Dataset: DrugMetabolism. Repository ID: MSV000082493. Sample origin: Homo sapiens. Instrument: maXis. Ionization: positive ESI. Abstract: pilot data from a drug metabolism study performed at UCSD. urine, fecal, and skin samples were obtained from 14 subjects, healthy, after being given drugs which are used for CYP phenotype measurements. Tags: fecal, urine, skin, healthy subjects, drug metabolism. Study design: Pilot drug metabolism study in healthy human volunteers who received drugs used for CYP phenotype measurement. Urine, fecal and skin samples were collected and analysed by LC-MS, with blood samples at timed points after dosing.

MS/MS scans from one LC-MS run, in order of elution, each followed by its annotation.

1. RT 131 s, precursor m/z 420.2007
**over 25%** 420.2018 [C22H30NO7+ precursor]
**5 to 25%** 199.1113 [C14H15O+] 201.1261 [C14H17O+] 244.1669
**up to 5%** 159.0814 [C11H11O+] 184.0879 202.1310 227.1398 240.1314 245.1722 256.9283 347.9387 385.1086 396.4689 399.0626 409.0261 412.0908
Assignment: Ion formula C22H30NO7+; adduct and structure open. Likely class: Morphinans.

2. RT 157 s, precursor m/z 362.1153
**over 25%** 167.0906 214.0541 [C9H12NO3S+ loss of C8H8N2O]
**5 to 25%** 87.0954 149.0413 149.0696 [C8H9N2O+] 150.0490 152.0760 166.0607 168.0996 182.0845 184.0969 [C9H14NO3+ loss of C8H6N2OS] 186.1027 196.0381 197.0491 215.0601 282.0019 290.9108 316.2155 317.9102 320.8579 328.9920 336.9724 337.7000
**up to 5%** 286.9132
Assignment: Level 3: C17H19N3O4S | [M+H]+ | 5-hydroxyomeprazole or isomer | COc1ccc2[nH]c(S(=O)Cc3ncc(CO)c(OC)c3C)nc2c1

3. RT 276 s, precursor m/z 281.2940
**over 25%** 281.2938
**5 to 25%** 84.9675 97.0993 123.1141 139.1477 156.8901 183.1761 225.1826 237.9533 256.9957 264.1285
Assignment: Not annotated.
